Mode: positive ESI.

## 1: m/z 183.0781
- 98.9842|100 H4O4P+ loss of C6H12
- 116.9947|2
- 127.0155|36 C2H8O4P+ loss of C4H8
- 155.0468|11 C4H12O4P+ loss of C2H4
Annotation?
[M+H]+ of C6H15O4P: Triethyl phosphate, CCOP(=O)(OCC)OCC. Class: Organic phosphoric acids and derivatives. Confidence 0.98. RT 6.4 min.
Ranked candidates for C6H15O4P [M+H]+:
Triethyl phosphate, CCOP(=O)(OCC)OCC (0.98)
other (0.02)

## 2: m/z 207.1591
- 83.0857|6 C6H11+
- 89.0598|100 C4H9O2+
- 101.0962|13 C6H13O+
- 107.0704|5 C4H11O3+
- 133.0860|13 C6H13O3+ loss of C4H10O
- 145.1224|3
- 151.0966|8 C6H15O4+ loss of C4H8
- 161.0962|2
Best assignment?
[M+H]+ of C10H22O4: Triethylene glycol monobutyl ether, CCCCOCCOCCOCCO. Class: Organooxygen compounds. Confidence 0.98. RT 6.2 min.
Ranked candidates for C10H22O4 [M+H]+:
Triethylene glycol monobutyl ether, CCCCOCCOCCOCCO (0.98)
other (0.02)

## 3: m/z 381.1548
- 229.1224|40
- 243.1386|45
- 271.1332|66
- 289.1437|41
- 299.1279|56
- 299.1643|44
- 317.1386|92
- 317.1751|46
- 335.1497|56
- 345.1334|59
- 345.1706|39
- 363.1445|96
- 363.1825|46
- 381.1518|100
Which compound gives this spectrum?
Unknown. RT 6.5 min.

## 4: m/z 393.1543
- 255.1389|19 C17H19O2+
- 269.1181|14 C17H17O3+
- 283.1334|23 C18H19O3+
- 287.1280|15 C17H19O4+
- 301.1442|25 C18H21O4+ loss of C2H4O4
- 311.1279|19 C19H19O4+ loss of CH6O4
- 311.1644|14
- 329.1390|33 C19H21O5+ loss of CH2O2 + H2O
- 329.1753|16
- 347.1499|24 C19H23O6+ loss of CH2O2
- 357.1341|26 C20H21O6+ loss of 2 H2O
- 375.1441|37 C20H23O7+ loss of H2O
- 375.1833|15
- 393.1534|100 precursor
Best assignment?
Composition C20H25O8+; not identified further. Confidence 1.00. RT 6.2 min.

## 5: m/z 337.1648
- 157.1014|41 C12H13+
- 173.0961|43 C12H13O+
- 231.1380|40 C15H19O2+
- 245.1176|51 C15H17O3+ loss of C3H8O3
- 255.1379|45 C17H19O2+ loss of CH6O4
- 259.1334|39 C16H19O3+ loss of C2H6O3
- 273.1127|57 C16H17O4+ loss of C2H8O2
- 273.1489|73 C17H21O3+ loss of CH2O2 + H2O
- 291.1233|48 C16H19O5+ loss of C2H6O
- 291.1592|40 C17H23O4+ loss of CH2O2
- 301.1438|80 C18H21O4+ loss of 2 H2O
- 319.1180|58
- 319.1546|100 C18H23O5+ loss of H2O
- 337.1652|91 precursor
Identity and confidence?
C18H25O6+; most likely C18H24O6 as [M+H]+. No structure assigned. Confidence 0.94. RT 6.2 min.

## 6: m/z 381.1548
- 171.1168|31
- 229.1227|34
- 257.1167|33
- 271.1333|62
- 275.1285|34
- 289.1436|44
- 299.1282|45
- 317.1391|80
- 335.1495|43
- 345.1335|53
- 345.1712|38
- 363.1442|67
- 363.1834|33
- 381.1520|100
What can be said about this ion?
Unassigned. RT 6.3 min.

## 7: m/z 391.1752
- 149.0235|100 C8H5O3+
- 167.0342|8 C8H7O4+
- 253.1228|4
- 285.1495|3
- 299.1284|4 C18H19O4+ loss of C3H8O3
- 299.1650|3
- 327.1222|5 C19H19O5+ loss of C2H8O2
- 327.1598|7 C20H23O4+ loss of CH2O2 + H2O
- 345.1343|6 C19H21O6+ loss of C2H6O
- 345.1664|5
- 355.1547|4 C21H23O5+ loss of 2 H2O
- 373.1277|9
- 373.1670|9
- 391.1767|19 precursor
Which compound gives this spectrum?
Composition C21H27O7+; not identified further. Confidence 1.00. RT 6.0 min.

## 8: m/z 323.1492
- 133.1013|31 C10H13+
- 159.1169|36 C12H15+
- 171.1171|37 C13H15+
- 203.1068|37 C13H15O2+
- 217.1227|48 C14H17O2+
- 231.1021|31 C14H15O3+ loss of C3H8O3
- 231.1379|44 C15H19O2+ loss of C2H4O4
- 245.1176|31 C15H17O3+ loss of C2H6O3
- 259.1331|72 C16H19O3+ loss of CH2O2 + H2O
- 277.1078|35 C15H17O5+ loss of C2H6O
- 277.1440|41 C16H21O4+ loss of CH2O2
- 287.1283|44 C17H19O4+ loss of 2 H2O
- 305.1392|66 C17H21O5+ loss of H2O
- 323.1492|100 precursor
Best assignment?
Composition C17H23O6+; not identified further. Confidence 0.96. RT 6.0 min.

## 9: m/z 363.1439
- 113.0596|19 C6H9O2+
- 211.1120|14 C15H15O+
- 229.1223|15 C15H17O2+
- 243.1372|16
- 253.1226|18 C17H17O2+
- 271.1335|25 C17H19O3+ loss of C2H4O4
- 299.1284|31 C18H19O4+ loss of CH2O2 + H2O
- 299.1650|20
- 317.1392|31 C18H21O5+ loss of CH2O2
- 327.1235|16 C19H19O5+ loss of 2 H2O
- 327.1617|20
- 345.1339|31 C19H21O6+ loss of H2O
- 345.1737|31
- 363.1430|100 precursor
What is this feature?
Composition C19H23O7+; not identified further. Confidence 0.99. RT 6.0 min.

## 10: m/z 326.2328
- 76.0396|100 C2H6NO2+
- 81.0702|64 C6H9+
- 95.0856|91 C7H11+
- 109.1013|69 C8H13+
- 117.0911|26 C6H13O2+
- 121.1012|36 C9H13+
- 159.1172|28 C12H15+
- 215.1798|29 C16H23+
- 233.1906|40 C16H25O+ loss of C2H7NO3
- 251.2012|91 C16H27O2+ loss of C2H5NO2
- 263.1284|33
- 280.2269|32 C17H30NO2+ loss of CH2O2
- 291.1228|60
- 309.1339|57
What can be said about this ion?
Composition C18H32NO4+; not identified further. Class: Carboxylic acids and derivatives. Confidence 0.99. RT 6.2 min.

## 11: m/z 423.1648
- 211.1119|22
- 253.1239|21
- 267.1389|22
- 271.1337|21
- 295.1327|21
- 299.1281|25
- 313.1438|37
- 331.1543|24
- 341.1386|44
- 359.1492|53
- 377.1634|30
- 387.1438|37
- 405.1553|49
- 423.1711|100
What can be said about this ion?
Unassigned. RT 5.6 min.

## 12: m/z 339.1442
- 159.1171|30 C12H15+
- 173.0963|31 C12H13O+
- 187.1117|36 C13H15O+
- 201.1276|28 C14H17O+
- 215.1067|36 C14H15O2+
- 229.1230|54 C15H17O2+
- 231.1380|28 C15H19O2+
- 247.1327|35 C15H19O3+ loss of C2H4O4
- 257.1176|44 C16H17O3+ loss of CH6O4
- 275.1282|77 C16H19O4+ loss of CH2O2 + H2O
- 293.1389|50 C16H21O5+ loss of CH2O2
- 303.1231|45 C17H19O5+ loss of 2 H2O
- 321.1336|58 C17H21O6+ loss of H2O
- 339.1431|100 precursor
Best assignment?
C17H23O7+; most likely C17H22O7 as [M+H]+. No structure assigned. Confidence 0.96. RT 5.8 min.

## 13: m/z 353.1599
- 201.1276|39 C14H17O+
- 229.1231|51 C15H17O2+
- 243.1382|63 C16H19O2+
- 247.1335|47 C15H19O3+
- 261.1117|36 C15H17O4+ loss of C3H8O3
- 271.1332|63 C17H19O3+ loss of CH6O4
- 289.1077|43 C16H17O5+ loss of C2H8O2
- 289.1441|100 C17H21O4+ loss of CH2O2 + H2O
- 307.1181|41 C16H19O6+ loss of C2H6O
- 307.1546|52 C17H23O5+ loss of CH2O2
- 317.1393|79 C18H21O5+ loss of 2 H2O
- 335.1125|40
- 335.1497|90 C18H23O6+ loss of H2O
- 353.1588|62 precursor
What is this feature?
C18H25O7+; most likely C18H24O7 as [M+H]+. No structure assigned. Confidence 0.85. RT 6.1 min.

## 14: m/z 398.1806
- 243.1382|22 C16H19O2+
- 257.1177|22 C16H17O3+
- 271.1334|31 C17H19O3+
- 289.1438|33 C17H21O4+
- 299.1284|39 C18H19O4+ loss of CH9NO4
- 317.1386|71 C18H21O5+ loss of CH7NO3
- 317.1752|22
- 335.1494|46 C18H23O6+ loss of CH5NO2
- 345.1332|65 C19H21O6+ loss of 2 H2O + NH3
- 345.1709|30
- 363.1440|100 C19H23O7+ loss of H2O + NH3
- 363.1818|29
- 381.1545|72 C19H25O8+ loss of NH3
- 398.1827|21 precursor
Best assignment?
C19H28NO8+; most likely C19H24O8 as [M+NH4]+. No structure assigned. Confidence 0.96. RT 6.1 min.

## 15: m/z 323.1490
- 145.1013|37 C11H13+
- 159.1171|28 C12H15+
- 171.1171|30 C13H15+
- 199.1117|30 C14H15O+
- 213.1280|29 C15H17O+
- 217.1227|45 C14H17O2+
- 231.1381|42 C15H19O2+ loss of C2H4O4
- 241.1220|30 C16H17O2+ loss of CH6O4
- 245.1168|32 C15H17O3+ loss of C2H6O3
- 259.1332|67 C16H19O3+ loss of CH2O2 + H2O
- 277.1441|56 C16H21O4+ loss of CH2O2
- 287.1283|45 C17H19O4+ loss of 2 H2O
- 305.1389|72 C17H21O5+ loss of H2O
- 323.1484|100 precursor
What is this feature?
C17H23O6+; most likely C17H22O6 as [M+H]+. No structure assigned. Confidence 0.91. RT 6.5 min.

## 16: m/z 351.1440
- 157.1013|26 C12H13+
- 199.1112|22 C14H15O+
- 227.1072|25 C15H15O2+
- 241.1226|38 C16H17O2+
- 245.1170|30 C15H17O3+
- 259.1330|36 C16H19O3+ loss of C2H4O4
- 269.1174|27 C17H17O3+ loss of CH6O4
- 287.1283|59 C17H19O4+ loss of CH2O2 + H2O
- 287.1634|23
- 305.1391|45 C17H21O5+ loss of CH2O2
- 315.1231|37 C18H19O5+ loss of 2 H2O
- 333.1344|62 C18H21O6+ loss of H2O
- 333.1713|22
- 351.1436|100 precursor
Identity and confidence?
Composition C18H23O7+; not identified further. Confidence 1.00. RT 6.0 min.

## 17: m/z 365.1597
- 199.1118|26 C14H15O+
- 213.1270|29 C15H17O+
- 241.1228|29 C16H17O2+
- 255.1384|42 C17H19O2+
- 259.1324|26 C16H19O3+
- 273.1488|42 C17H21O3+ loss of C2H4O4
- 283.1335|33 C18H19O3+ loss of CH6O4
- 287.1286|26 C17H19O4+ loss of C2H6O3
- 301.1440|74 C18H21O4+ loss of CH2O2 + H2O
- 319.1548|50 C18H23O5+ loss of CH2O2
- 329.1389|54 C19H21O5+ loss of 2 H2O
- 347.1121|28
- 347.1498|76 C19H23O6+ loss of H2O
- 365.1598|100 precursor
Which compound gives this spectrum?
C19H25O7+; most likely C19H24O7 as [M+H]+. No structure assigned. Confidence 0.90. RT 6.2 min.

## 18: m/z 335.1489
- 157.1013|16 C12H13+
- 185.1331|16 C14H17+
- 187.1119|17 C13H15O+
- 225.1274|16 C16H17O+
- 229.1227|30 C15H17O2+
- 243.1384|36 C16H19O2+ loss of C2H4O4
- 257.1172|18 C16H17O3+ loss of C2H6O3
- 271.1335|43 C17H19O3+ loss of CH2O2 + H2O
- 271.1695|17
- 289.1439|40 C17H21O4+ loss of CH2O2
- 299.1284|23 C18H19O4+ loss of 2 H2O
- 299.1649|16
- 317.1394|39 C18H21O5+ loss of H2O
- 335.1487|100 precursor
Which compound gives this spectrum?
Composition C18H23O6+; not identified further. Confidence 1.00. RT 6.5 min.

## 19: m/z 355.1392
- 189.0910|48 C12H13O2+
- 203.1063|55 C13H15O2+
- 217.1219|65 C14H17O2+
- 227.1069|44 C15H15O2+
- 231.1027|54 C14H15O3+
- 245.1177|74 C15H17O3+
- 249.1118|44 C14H17O4+
- 263.1285|48 C15H19O4+ loss of C2H4O4
- 273.1121|70 C16H17O4+ loss of CH6O4
- 273.1460|45
- 291.1233|100 C16H19O5+ loss of CH2O2 + H2O
- 309.1337|50 C16H21O6+ loss of CH2O2
- 319.1176|75 C17H19O6+ loss of 2 H2O
- 337.1284|70 C17H21O7+ loss of H2O
What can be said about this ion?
C17H23O8+; most likely C17H22O8 as [M+H]+. No structure assigned. Confidence 0.94. RT 5.8 min.

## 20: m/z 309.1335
- 117.0911|100 C6H13O2+
- 159.1169|17 C12H15+
- 161.0961|17 C11H13O+
- 175.1124|19 C12H15O+
- 199.1122|20 C14H15O+
- 203.1067|28 C13H15O2+
- 217.1230|28 C14H17O2+ loss of C2H4O4
- 245.1176|41 C15H17O3+ loss of CH2O2 + H2O
- 245.1545|19
- 263.1281|33 C15H19O4+ loss of CH2O2
- 273.1129|21 C16H17O4+ loss of 2 H2O
- 291.1276|46
- 291.1609|18
- 309.1335|57 precursor
Best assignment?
C16H21O6+; most likely C16H20O6 as [M+H]+. No structure assigned. Confidence 0.92. RT 6.4 min.

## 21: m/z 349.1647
- 157.1012|31 C12H13+
- 171.1168|27 C13H15+
- 229.1224|36 C15H17O2+
- 243.1374|36 C16H19O2+
- 257.1542|39 C17H21O2+ loss of C2H4O4
- 267.1384|32 C18H19O2+ loss of CH6O4
- 285.1133|30 C17H17O4+ loss of C2H8O2
- 285.1488|63 C18H21O3+ loss of CH2O2 + H2O
- 303.1232|39 C17H19O5+ loss of C2H6O
- 303.1595|58 C18H23O4+ loss of CH2O2
- 313.1440|40 C19H21O4+ loss of 2 H2O
- 331.1177|43
- 331.1553|74 C19H23O5+ loss of H2O
- 349.1658|100 precursor
Which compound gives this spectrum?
C19H25O6+; most likely C19H24O6 as [M+H]+. No structure assigned. Confidence 0.91. RT 6.4 min.

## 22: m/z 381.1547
- 215.1069|35 C14H15O2+
- 229.1229|41 C15H17O2+
- 257.1174|34 C16H17O3+
- 271.1335|56 C17H19O3+
- 275.1284|35 C16H19O4+
- 289.1442|49 C17H21O4+ loss of C2H4O4
- 299.1283|69 C18H19O4+ loss of CH6O4
- 299.1650|33
- 317.1388|95 C18H21O5+ loss of CH2O2 + H2O
- 317.1755|32
- 335.1497|45 C18H23O6+ loss of CH2O2
- 345.1339|56 C19H21O6+ loss of 2 H2O
- 363.1451|94 C19H23O7+ loss of H2O
- 381.1526|100 precursor
What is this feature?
Composition C19H25O8+; not identified further. Confidence 1.00. RT 6.1 min.

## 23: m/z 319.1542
- 157.1018|22 C12H13+
- 171.1167|20 C13H15+
- 185.1320|21 C14H17+
- 199.1118|20 C14H15O+
- 213.1273|28 C15H17O+
- 227.1432|20 C16H19O+ loss of C2H4O4
- 231.1384|20 C15H19O2+ loss of C3H4O3
- 255.1383|41 C17H19O2+ loss of CH2O2 + H2O
- 259.1339|23 C16H19O3+ loss of C2H4O2
- 273.1489|47 C17H21O3+ loss of CH2O2
- 283.1339|18 C18H19O3+ loss of 2 H2O
- 301.1084|18
- 301.1444|46 C18H21O4+ loss of H2O
- 319.1550|100 precursor
Which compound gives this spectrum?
Composition C18H23O5+; not identified further. Confidence 1.00. RT 6.4 min.

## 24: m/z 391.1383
- 149.0235|100 C8H5O3+
- 167.0340|9 C8H7O4+
- 285.1489|5 C18H21O3+
- 299.1285|5 C18H19O4+ loss of C2H4O4
- 299.1651|4
- 309.1490|5
- 327.1226|5 C19H19O5+ loss of CH2O2 + H2O
- 327.1594|9
- 345.1346|5 C19H21O6+ loss of CH2O2
- 345.1708|7
- 355.1549|7
- 373.1209|6
- 373.1678|11
- 391.1361|42 precursor
Best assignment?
Composition C20H23O8+; not identified further. May be an in-source fragment. Confidence 0.90. RT 6.3 min.

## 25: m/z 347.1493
- 119.0857|11 C9H11+
- 170.1538|13
- 195.1176|11 C15H15+
- 213.1279|12 C15H17O+
- 227.1429|14 C16H19O+
- 241.1230|16 C16H17O2+
- 255.1381|19 C17H19O2+ loss of C2H4O4
- 283.1331|24 C18H19O3+ loss of CH2O2 + H2O
- 283.1696|14
- 301.1441|31 C18H21O4+ loss of CH2O2
- 301.1800|12
- 329.1389|35 C19H21O5+ loss of H2O
- 329.1769|16
- 347.1493|100 precursor
Annotation?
Composition C19H23O6+; not identified further. Confidence 1.00. RT 6.3 min.

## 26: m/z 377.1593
- 157.1013|9 C12H13+
- 197.1322|9 C15H17+
- 253.1227|12 C17H17O2+
- 257.1540|10 C17H21O2+
- 267.1389|13 C18H19O2+
- 271.1333|11 C17H19O3+
- 285.1487|20 C18H21O3+ loss of C2H4O4
- 295.1333|16 C19H19O3+ loss of CH6O4
- 313.1439|28 C19H21O4+ loss of CH2O2 + H2O
- 331.1545|27 C19H23O5+ loss of CH2O2
- 341.1390|17 C20H21O5+ loss of 2 H2O
- 359.1109|9
- 359.1494|35 C20H23O6+ loss of H2O
- 377.1590|100 precursor
What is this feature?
Composition C20H25O7+; not identified further. Confidence 1.00. RT 6.4 min.

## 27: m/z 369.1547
- 171.1168|37 C13H15+
- 173.0965|40 C12H13O+
- 189.0911|39 C12H13O2+
- 203.1070|41 C13H15O2+
- 217.1228|46 C14H17O2+
- 245.1179|47 C15H17O3+
- 259.1335|69 C16H19O3+
- 269.1172|37 C17H17O3+
- 287.1281|91 C17H19O4+ loss of CH6O4
- 305.1389|100 C17H21O5+ loss of CH2O2 + H2O
- 323.1498|41 C17H23O6+ loss of CH2O2
- 333.1335|74 C18H21O6+ loss of 2 H2O
- 351.1426|66
- 369.1541|38 precursor
Which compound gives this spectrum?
C18H25O8+; most likely C18H24O8 as [M+H]+. No structure assigned. Confidence 0.97. RT 6.0 min.

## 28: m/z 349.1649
- 171.1169|27 C13H15+
- 215.1069|26 C14H15O2+
- 229.1225|34 C15H17O2+
- 243.1014|29 C15H15O3+
- 243.1383|28 C16H19O2+
- 257.1174|38 C16H17O3+ loss of C3H8O3
- 285.1131|40 C17H17O4+ loss of C2H8O2
- 285.1490|58 C18H21O3+ loss of CH2O2 + H2O
- 303.1233|49 C17H19O5+ loss of C2H6O
- 303.1600|36 C18H23O4+ loss of CH2O2
- 313.1440|37 C19H21O4+ loss of 2 H2O
- 331.1179|47
- 331.1548|61 C19H23O5+ loss of H2O
- 349.1664|100 precursor
Annotation?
C19H25O6+; most likely C19H24O6 as [M+H]+. No structure assigned. Confidence 0.91. RT 5.9 min.

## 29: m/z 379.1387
- 80.0547|18
- 87.0442|9 C4H7O2+
- 89.0599|100 C4H9O2+
- 102.0677|14
- 124.0810|7
- 133.0861|60 C6H13O3+
- 155.0989|10
- 177.1124|23 C8H17O4+
- 221.1387|8
- 315.1236|10 C18H19O5+ loss of CH2O2 + H2O
- 333.1344|7 C18H21O6+ loss of CH2O2
- 361.1290|8 C19H21O7+ loss of H2O
- 361.1667|7
- 379.1385|21 precursor
Annotation?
Composition C19H23O8+; not identified further. Confidence 0.97. RT 5.6 min.

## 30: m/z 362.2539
- 76.0396|92 C2H6NO2+
- 81.0701|52 C6H9+
- 95.0856|73 C7H11+
- 107.0856|22 C8H11+
- 109.1013|68 C8H13+
- 121.1013|26 C9H13+
- 123.1170|21 C9H15+
- 135.1169|24 C10H15+
- 215.1798|35 C16H23+
- 233.1903|49 C16H25O+
- 251.2009|100 C16H27O2+
- 280.2273|32 C17H30NO2+ loss of CH6O4
- 308.2224|40 C18H30NO3+ loss of 3 H2O
- 326.2329|69 C18H32NO4+ loss of 2 H2O
Identity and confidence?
C18H36NO6+; most likely C18H35NO6 as [M+H]+. No structure assigned. Class: Carboxylic acids and derivatives. Confidence 0.99. RT 6.1 min.
Ranked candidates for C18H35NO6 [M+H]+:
O=C(O)CNC(=O)CCCCCCCC(O)C(O)CCCCCCO (in silico) (0.16)
other (0.84)

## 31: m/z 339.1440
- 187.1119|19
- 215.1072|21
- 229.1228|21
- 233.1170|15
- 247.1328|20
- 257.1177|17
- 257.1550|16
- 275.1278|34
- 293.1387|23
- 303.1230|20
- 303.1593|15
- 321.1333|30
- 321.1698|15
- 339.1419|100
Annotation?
Unknown. RT 6.5 min.

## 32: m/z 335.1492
- 157.1014|31 C12H13+
- 171.1174|25 C13H15+
- 187.1118|24 C13H15O+
- 197.1329|22 C15H17+
- 215.1066|24 C14H15O2+
- 229.1225|37 C15H17O2+
- 243.1381|33 C16H19O2+ loss of C2H4O4
- 257.1167|23 C16H17O3+ loss of C2H6O3
- 271.1332|47 C17H19O3+ loss of CH2O2 + H2O
- 289.1442|46 C17H21O4+ loss of CH2O2
- 299.1286|28 C18H19O4+ loss of 2 H2O
- 317.1051|22
- 317.1393|56 C18H21O5+ loss of H2O
- 335.1499|100 precursor
What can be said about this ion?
Composition C18H23O6+; not identified further. Confidence 1.00. RT 5.9 min.

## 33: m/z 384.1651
- 80.0547|18
- 89.0598|100 C4H9O2+
- 133.0860|43 C6H13O3+
- 257.1166|13 C16H17O3+
- 275.1287|16 C16H19O4+
- 285.1124|17 C17H17O4+ loss of CH9NO4
- 303.1232|36 C17H19O5+ loss of CH7NO3
- 303.1591|15
- 321.1338|27 C17H21O6+ loss of CH5NO2
- 331.1173|25 C18H19O6+ loss of 2 H2O + NH3
- 331.1545|19
- 349.1284|54 C18H21O7+ loss of H2O + NH3
- 349.1656|24
- 367.1389|40 C18H23O8+ loss of NH3
Which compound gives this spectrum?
C18H26NO8+; most likely C18H22O8 as [M+NH4]+. No structure assigned. Confidence 0.94. RT 5.6 min.

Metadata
Source given for the study: environmental samples
Mass spectrometer: Q Exactive
This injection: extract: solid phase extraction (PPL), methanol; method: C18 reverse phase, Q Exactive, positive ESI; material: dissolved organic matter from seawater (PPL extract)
Dataset: Lab ETNP 2017 and 2018
